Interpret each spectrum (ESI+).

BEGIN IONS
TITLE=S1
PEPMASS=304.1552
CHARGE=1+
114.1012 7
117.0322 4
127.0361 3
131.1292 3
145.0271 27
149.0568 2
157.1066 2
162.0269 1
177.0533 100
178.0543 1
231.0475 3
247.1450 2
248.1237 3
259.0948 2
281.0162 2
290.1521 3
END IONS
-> Ion formula C17H22NO4+; adduct and structure open. RT = 1.8 min.
Annotated peaks: 145.0271: C9H5O2+; 177.0533: C10H9O3+

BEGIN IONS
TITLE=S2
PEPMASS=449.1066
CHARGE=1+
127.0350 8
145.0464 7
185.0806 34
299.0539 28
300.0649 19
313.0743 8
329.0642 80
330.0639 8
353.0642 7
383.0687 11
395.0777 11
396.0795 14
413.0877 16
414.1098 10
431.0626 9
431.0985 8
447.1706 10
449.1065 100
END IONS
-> Ion formula C21H21O11+; adduct and structure open. Class: Flavonoids. RT = 2.2 min.
Annotated peaks: 185.0806: C9H13O4+; 299.0539: C16H11O6+; 329.0642: C17H13O7+; 353.0642: C19H13O7+ (C2H8O4 lost); 395.0777: C21H15O8+ (3 H2O lost); 413.0877: C21H17O9+ (2 H2O lost); 431.0985: C21H19O10+ (H2O lost); 449.1065: precursor

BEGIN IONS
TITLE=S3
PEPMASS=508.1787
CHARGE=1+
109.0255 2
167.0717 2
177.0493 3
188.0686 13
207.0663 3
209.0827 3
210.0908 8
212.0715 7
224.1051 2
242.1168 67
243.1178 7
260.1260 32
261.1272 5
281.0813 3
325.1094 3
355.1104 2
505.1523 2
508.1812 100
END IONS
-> Likely formula C24H29NO11 ([M+H]+, ion C24H30NO11+). RT = 2.2 min.
Annotated peaks: 188.0686: C11H10NO2+; 210.0908: C14H12NO+; 212.0715: C13H10NO2+; 242.1168: C15H16NO2+; 260.1260: C15H18NO3+; 281.0813: C17H13O4+; 325.1094: C12H21O10+; 508.1812: precursor

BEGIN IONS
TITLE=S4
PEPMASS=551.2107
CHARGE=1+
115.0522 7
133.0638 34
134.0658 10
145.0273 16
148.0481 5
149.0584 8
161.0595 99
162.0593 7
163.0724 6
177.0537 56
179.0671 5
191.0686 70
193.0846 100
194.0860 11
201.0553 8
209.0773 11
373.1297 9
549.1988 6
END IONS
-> Level 3: related to the [M+H-H2O]+ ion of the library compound, COc1ccc(C(OC2OC(CO)C(O)C(O)C2O)C(CO)Oc2ccc(C=CCO)cc2OC)cc1O, with +CH2O (+30.0106 Da). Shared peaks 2, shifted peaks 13. Ion formula C27H35O12+. The link is tentative. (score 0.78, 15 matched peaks). RT = 2.2 min.
Annotated peaks: 115.0522: C9H7+; 133.0638: C9H9O+; 149.0584: C9H9O2+; 161.0595: C10H9O2+; 177.0537: C10H9O3+; 191.0686: C11H11O3+; 193.0846: C11H13O3+

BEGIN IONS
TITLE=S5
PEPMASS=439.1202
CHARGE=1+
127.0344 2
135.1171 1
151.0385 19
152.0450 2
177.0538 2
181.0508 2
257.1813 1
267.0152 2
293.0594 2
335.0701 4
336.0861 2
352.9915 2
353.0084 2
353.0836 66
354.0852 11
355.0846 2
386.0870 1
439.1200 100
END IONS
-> Likely formula C18H24O11 ([M+Na]+, ion C18H24NaO11+). RT = 2.4 min.
Annotated peaks: 151.0385: C8H7O3+; 335.0701: C14H16NaO8+
Candidates for C18H24O11 [M+Na]+, with the chance of each: COc1cc(C(=O)OCC2OC(OC(C)(C)C(=O)O)C(O)C(O)C2O)ccc1O (in silico), p=0.22; other, p=0.78

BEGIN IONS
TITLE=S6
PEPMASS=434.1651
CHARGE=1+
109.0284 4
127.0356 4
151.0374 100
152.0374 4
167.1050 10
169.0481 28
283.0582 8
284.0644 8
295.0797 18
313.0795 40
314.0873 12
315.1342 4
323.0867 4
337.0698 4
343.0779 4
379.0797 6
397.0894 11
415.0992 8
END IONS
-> Ion formula C18H28NO11+; adduct and structure open. RT = 2.4 min.
Annotated peaks: 109.0284: C6H5O2+; 151.0374: C8H7O3+; 167.1050: C10H15O2+; 169.0481: C8H9O4+; 314.0873: C13H16NO8+

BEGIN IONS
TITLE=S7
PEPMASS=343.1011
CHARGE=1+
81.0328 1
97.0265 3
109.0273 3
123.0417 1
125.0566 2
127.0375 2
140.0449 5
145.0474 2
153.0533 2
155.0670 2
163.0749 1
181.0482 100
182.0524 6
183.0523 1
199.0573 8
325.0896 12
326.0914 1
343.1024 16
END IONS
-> Ion formula C15H19O9+; adduct and structure open. Class: Tannins. RT = 2.4 min.
Annotated peaks: 181.0482: C9H9O4+; 199.0573: C9H11O5+; 325.0896: C15H17O8+ (H2O lost); 343.1024: precursor

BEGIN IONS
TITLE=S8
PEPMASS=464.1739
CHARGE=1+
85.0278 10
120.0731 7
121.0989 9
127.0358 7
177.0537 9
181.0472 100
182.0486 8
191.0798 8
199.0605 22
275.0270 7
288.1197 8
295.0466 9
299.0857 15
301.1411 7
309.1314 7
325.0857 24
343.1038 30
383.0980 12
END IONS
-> Ion formula C19H30NO12+; adduct and structure open. RT = 2.4 min.
Annotated peaks: 85.0278: C4H5O2+; 177.0537: C10H9O3+; 181.0472: C9H9O4+; 199.0605: C9H11O5+; 288.1197: C16H18NO4+; 301.1411: C18H21O4+; 309.1314: C16H21O6+; 383.0980: C17H19O10+ (C2H11NO2 lost)

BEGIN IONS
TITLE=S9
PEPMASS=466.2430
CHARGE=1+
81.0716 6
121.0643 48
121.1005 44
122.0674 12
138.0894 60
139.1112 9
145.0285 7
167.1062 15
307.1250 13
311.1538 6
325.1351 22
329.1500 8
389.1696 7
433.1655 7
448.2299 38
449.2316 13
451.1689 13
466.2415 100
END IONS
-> Likely formula C24H35NO8 ([M+H]+, ion C24H36NO8+). RT = 2.5 min.
Annotated peaks: 121.0643: C8H9O+; 121.1005: C9H13+; 138.0894: C8H12NO+; 139.1112: C9H15O+; 145.0285: C9H5O2+; 167.1062: C10H15O2+; 448.2299: C24H34NO7+ (H2O lost); 466.2415: precursor

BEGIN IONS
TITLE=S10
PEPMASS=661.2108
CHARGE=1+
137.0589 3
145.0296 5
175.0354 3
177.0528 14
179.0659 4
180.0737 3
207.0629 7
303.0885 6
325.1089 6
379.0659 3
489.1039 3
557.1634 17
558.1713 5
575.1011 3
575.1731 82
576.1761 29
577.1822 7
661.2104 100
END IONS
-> Level 3: related to the [M+Na]+ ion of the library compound, COc1cc(C2Oc3c(OC)cc(C=CC(=O)OCC4OC(OC(C)(C)C(=O)O)C(O)C(O)C4O)cc3C2CO)ccc1O, with +H2O (+18.0106 Da). (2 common, 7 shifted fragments) That gives C30H38NaO15+. Treat the relationship as a lead only. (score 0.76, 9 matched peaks). RT = 2.8 min.
Annotated peaks: 137.0589: C8H9O2+; 661.2104: precursor

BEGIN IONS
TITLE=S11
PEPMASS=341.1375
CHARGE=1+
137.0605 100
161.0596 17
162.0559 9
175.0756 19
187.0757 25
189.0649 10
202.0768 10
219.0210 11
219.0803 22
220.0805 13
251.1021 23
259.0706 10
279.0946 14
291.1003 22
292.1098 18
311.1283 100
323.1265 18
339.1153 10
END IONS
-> Ion formula C20H21O5+; adduct and structure open. RT = 3.2 min.
Annotated peaks: 137.0605: C8H9O2+; 161.0596: C10H9O2+; 175.0756: C11H11O2+; 187.0757: C12H11O2+; 219.0803: C16H11O+; 291.1003: C19H15O3+ (CH6O2 lost); 311.1283: C19H19O4+ (CH2O lost); 323.1265: C20H19O4+ (H2O lost)

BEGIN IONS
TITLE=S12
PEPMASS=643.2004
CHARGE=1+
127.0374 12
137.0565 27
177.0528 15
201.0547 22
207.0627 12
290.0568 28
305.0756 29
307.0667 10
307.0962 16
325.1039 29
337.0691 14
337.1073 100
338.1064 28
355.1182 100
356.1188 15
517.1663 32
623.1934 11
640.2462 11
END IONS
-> Ion formula C32H35O14+; adduct and structure open. RT = 3.4 min.
Annotated peaks: 127.0374: C6H7O3+; 177.0528: C10H9O3+; 201.0547: C12H9O3+; 207.0627: C11H11O4+; 307.0667: C11H15O10+; 307.0962: C19H15O4+; 325.1039: C19H17O5+; 337.0691: C19H13O6+; 337.1073: C20H17O5+; 355.1182: C20H19O6+; 517.1663: C26H29O11+

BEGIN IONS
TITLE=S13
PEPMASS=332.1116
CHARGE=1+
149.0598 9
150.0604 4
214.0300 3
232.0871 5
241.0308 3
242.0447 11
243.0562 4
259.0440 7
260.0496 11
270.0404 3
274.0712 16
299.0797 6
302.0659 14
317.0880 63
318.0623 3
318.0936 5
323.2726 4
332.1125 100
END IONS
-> Likely formula C17H17NO6 ([M+H]+, ion C17H18NO6+). RT = 4.3 min.
Annotated peaks: 149.0598: C9H9O2+; 242.0447: C13H8NO4+ (C4H10O2 lost); 270.0404: C14H8NO5+ (C3H10O lost); 274.0712: C14H12NO5+ (C3H6O lost); 302.0659: C15H12NO6+ (C2H6 lost); 332.1125: precursor

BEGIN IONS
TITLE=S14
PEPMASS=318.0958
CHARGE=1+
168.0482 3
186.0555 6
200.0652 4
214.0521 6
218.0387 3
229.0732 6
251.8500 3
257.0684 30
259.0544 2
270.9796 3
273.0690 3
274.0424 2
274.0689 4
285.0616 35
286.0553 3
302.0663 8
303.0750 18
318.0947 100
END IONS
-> Likely formula C16H15NO6 ([M+H]+, ion C16H16NO6+). RT = 4.4 min.
Annotated peaks: 168.0482: C4H10NO6+; 186.0555: C11H8NO2+; 274.0689: C14H12NO5+ (C2H4O lost); 302.0663: C15H12NO6+ (CH4 lost); 318.0947: precursor

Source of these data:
Sample origin: Citrus sinensis
Acquired on: maXis 4G
Preparation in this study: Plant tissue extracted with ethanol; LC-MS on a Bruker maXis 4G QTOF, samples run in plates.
Genotype: rootstock: Swingle
Material: Leaf
Strain: Valencia
Hlb disease rating: 5
Data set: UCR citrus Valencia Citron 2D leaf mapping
